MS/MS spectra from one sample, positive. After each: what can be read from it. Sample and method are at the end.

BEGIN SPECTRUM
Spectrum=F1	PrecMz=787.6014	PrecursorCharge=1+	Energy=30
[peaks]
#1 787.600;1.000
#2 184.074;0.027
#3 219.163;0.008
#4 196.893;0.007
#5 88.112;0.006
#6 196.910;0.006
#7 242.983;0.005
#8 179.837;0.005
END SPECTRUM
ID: Not annotated. Retention time: 7.5 min.

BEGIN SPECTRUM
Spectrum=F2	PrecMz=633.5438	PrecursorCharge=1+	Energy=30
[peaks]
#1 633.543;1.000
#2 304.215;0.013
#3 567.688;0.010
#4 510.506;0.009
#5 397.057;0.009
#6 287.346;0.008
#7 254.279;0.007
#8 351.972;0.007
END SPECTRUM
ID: No annotation. Retention time: 7.8 min.

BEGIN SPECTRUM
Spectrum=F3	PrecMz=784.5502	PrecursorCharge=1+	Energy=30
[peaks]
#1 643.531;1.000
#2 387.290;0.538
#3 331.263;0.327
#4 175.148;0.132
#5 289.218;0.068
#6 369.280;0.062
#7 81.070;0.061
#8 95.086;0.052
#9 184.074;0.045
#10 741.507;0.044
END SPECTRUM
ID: The ion is C43H79NO9P+. Estimated probability 0.98. Retention time: 7.8 min.
Peak assignments: m/z 81.070 C6H9+ | m/z 95.086 C7H11+ | m/z 175.148 C13H19+ | m/z 184.074 C5H15NO4P+ | m/z 289.218 C19H29O2+ | m/z 331.263 C22H35O2+ | m/z 369.280 C25H37O2+ | m/z 387.290 C25H39O3+ | m/z 643.531 C41H71O5+ | m/z 741.507 C41H74O9P+

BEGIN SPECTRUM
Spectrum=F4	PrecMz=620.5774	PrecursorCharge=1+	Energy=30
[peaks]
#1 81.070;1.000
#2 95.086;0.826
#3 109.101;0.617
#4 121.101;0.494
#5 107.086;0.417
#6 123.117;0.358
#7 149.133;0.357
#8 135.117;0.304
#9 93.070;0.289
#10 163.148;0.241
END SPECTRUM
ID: Best ion formula, uncertain: C43H74NO+. Class: Prenol lipids. Estimated probability 0.76. Retention time: 7.6 min.
Peak assignments: m/z 81.070 C6H9+ | m/z 93.070 C7H9+ | m/z 95.086 C7H11+ | m/z 107.086 C8H11+ | m/z 109.101 C8H13+ | m/z 121.101 C9H13+ | m/z 123.117 C9H15+ | m/z 135.117 C10H15+ | m/z 149.133 C11H17+ | m/z 163.148 C12H19+

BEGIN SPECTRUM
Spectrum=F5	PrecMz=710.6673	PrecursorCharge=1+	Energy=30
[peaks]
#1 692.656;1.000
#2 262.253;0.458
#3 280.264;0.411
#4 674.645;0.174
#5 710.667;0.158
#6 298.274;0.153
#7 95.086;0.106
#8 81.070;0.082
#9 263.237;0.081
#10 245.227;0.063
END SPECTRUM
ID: Ion C44H88NO5+, likely [M+H]+ of C44H87NO5; structure open. Estimated probability 0.99. Retention time: 7.9 min.
Peak assignments: m/z 81.070 C6H9+ | m/z 95.086 C7H11+ | m/z 245.227 C18H29+ | m/z 262.253 C18H32N+ | m/z 263.237 C18H31O+ | m/z 280.264 C18H34NO+ | m/z 298.274 C18H36NO2+ | m/z 674.645 C44H84NO3+ | m/z 692.656 C44H86NO4+ | m/z 710.667 precursor

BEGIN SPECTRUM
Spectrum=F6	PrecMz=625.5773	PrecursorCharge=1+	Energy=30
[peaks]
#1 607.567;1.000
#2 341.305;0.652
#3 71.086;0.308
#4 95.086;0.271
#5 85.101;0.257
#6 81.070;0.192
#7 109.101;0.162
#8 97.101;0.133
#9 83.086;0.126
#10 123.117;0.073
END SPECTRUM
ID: C39H76O5, [M+H]+: DG 18:0_18:0 or an isomer (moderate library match). Retention time: 8.1 min.
Peak assignments: m/z 71.086 C5H11+ | m/z 81.070 C6H9+ | m/z 83.086 C6H11+ | m/z 85.101 C6H13+ | m/z 95.086 C7H11+ | m/z 97.101 C7H13+ | m/z 109.101 C8H13+ | m/z 123.117 C9H15+ | m/z 607.567 C39H75O4+

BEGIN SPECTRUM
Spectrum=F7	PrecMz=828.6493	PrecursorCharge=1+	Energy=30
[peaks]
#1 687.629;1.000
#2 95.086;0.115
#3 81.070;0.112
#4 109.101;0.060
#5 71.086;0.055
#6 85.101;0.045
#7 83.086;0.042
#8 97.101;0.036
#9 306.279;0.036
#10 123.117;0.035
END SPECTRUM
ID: [M+H]+ of PE 42:2, C47H90NO8P (rule-based lipid annotation). Retention time: 7.7 min.
Peak assignments: m/z 71.086 C5H11+ | m/z 81.070 C6H9+ | m/z 83.086 C6H11+ | m/z 85.101 C6H13+ | m/z 95.086 C7H11+ | m/z 109.101 C8H13+ | m/z 687.629 C45H83O4+

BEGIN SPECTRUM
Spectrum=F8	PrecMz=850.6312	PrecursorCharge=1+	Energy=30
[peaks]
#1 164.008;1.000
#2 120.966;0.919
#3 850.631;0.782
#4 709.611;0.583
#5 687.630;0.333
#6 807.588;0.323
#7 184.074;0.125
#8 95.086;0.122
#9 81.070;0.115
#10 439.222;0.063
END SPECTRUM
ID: The ion is C47H90NNaO8P+. Estimated probability 0.92. Retention time: 7.7 min.
Peak assignments: m/z 81.070 C6H9+ | m/z 95.086 C7H11+ | m/z 164.008 C2H8NNaO4P+ | m/z 439.222 C21H37NaO6P+ | m/z 687.630 C45H83O4+ | m/z 709.611 C45H82NaO4+ | m/z 807.588 C45H85NaO8P+ | m/z 850.631 precursor

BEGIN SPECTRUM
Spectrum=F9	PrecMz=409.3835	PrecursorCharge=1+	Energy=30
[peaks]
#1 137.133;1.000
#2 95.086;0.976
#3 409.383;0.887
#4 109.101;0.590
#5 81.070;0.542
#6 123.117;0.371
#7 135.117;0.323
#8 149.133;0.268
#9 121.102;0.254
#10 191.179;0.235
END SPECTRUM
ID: The ion is C30H49+. Estimated probability 1.00. Retention time: 7.7 min.
Peak assignments: m/z 81.070 C6H9+ | m/z 95.086 C7H11+ | m/z 109.101 C8H13+ | m/z 121.102 C9H13+ | m/z 123.117 C9H15+ | m/z 135.117 C10H15+ | m/z 137.133 C10H17+ | m/z 149.133 C11H17+ | m/z 191.179 C14H23+ | m/z 409.383 precursor

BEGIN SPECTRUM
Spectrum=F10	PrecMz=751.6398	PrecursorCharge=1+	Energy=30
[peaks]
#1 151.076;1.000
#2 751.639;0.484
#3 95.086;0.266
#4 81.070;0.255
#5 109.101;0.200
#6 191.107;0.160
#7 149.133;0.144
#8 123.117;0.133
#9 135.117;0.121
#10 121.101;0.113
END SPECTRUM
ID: Best ion formula, uncertain: C53H83O2+. Class: Prenol lipids. Estimated probability 0.76. Retention time: 7.7 min.
Candidates for C53H82O2 [M+H]+, with the chance of each: 8% plastochromanol 8, CC(C)=CCCC(C)=CCCC(C)=CCCC(C)=CCCC(C)=CCCC(C)=CCCC(C)=CCCC(C)=CCCC1(C)CCc2cc(O)c(C)c(C)c2O1 | 8% plastoquinol-9, CC(C)=CCCC(C)=CCCC(C)=CCCC(C)=CCCC(C)=CCCC(C)=CCCC(C)=CCCC(C)=CCCC(C)=CCc1cc(O)c(C)c(C)c1O | 84% not listed
Peak assignments: m/z 81.070 C6H9+ | m/z 95.086 C7H11+ | m/z 109.101 C8H13+ | m/z 121.101 C9H13+ | m/z 123.117 C9H15+ | m/z 135.117 C10H15+ | m/z 149.133 C11H17+ | m/z 151.076 C9H11O2+ | m/z 191.107 C12H15O2+ | m/z 751.639 precursor

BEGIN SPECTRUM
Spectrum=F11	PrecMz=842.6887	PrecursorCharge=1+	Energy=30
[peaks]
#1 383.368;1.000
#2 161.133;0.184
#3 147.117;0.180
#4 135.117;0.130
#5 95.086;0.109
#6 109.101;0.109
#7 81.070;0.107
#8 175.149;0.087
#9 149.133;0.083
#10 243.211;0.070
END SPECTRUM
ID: Ion C52H92NO7+, likely [M+NH4]+ of C52H88O7; structure open. Estimated probability 0.94. Retention time: 7.6 min.
Candidates for C52H88O7 [M+NH4]+, with the chance of each: 10% CCC=CCC=CCC=CCCCCCCCC(=O)OCC1OC(OC2CCC3(C)C(CCC4C3CCC3(C)C(C(C)CCC(C)C(C)C)CCC43)C2)C(O)C(O)C1O (in silico) | 9% CCCCC=CCC=CCCCCCCCC(=O)OCC1OC(OC2CCC3(C)C(=CCC4C3CCC3(C)C(C(C)CCC(CC)C(C)C)CCC43)C2)C(O)C(O)C1O | 6% CCCCCCC=CCC=CCCCCCCCC(=O)OCC1OC(OC2CCC3(C)C(=CCC4C3CCC3(C)C(C(C)CCCC(C)C)CCC43)C2)C(O)C(O)C1O | 75% not listed
Peak assignments: m/z 81.070 C6H9+ | m/z 95.086 C7H11+ | m/z 109.101 C8H13+ | m/z 135.117 C10H15+ | m/z 147.117 C11H15+ | m/z 149.133 C11H17+ | m/z 161.133 C12H17+ | m/z 175.149 C13H19+ | m/z 243.211 C18H27+ | m/z 383.368 C28H47+

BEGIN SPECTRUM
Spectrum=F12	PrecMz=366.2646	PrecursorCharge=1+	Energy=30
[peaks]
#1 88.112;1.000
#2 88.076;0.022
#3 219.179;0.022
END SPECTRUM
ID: Best ion formula, uncertain: C21H36NO4+. Estimated probability 0.74. Retention time: 7.7 min.
Peak assignments: m/z 88.112 C5H14N+

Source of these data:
Organism: Arabidopsis thaliana
Instrument: Thermo Q Exactive HF hybrid Orbitrap
Run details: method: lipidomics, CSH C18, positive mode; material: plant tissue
Study: Arabidopsis Nit1 knockout metabolomics
Repository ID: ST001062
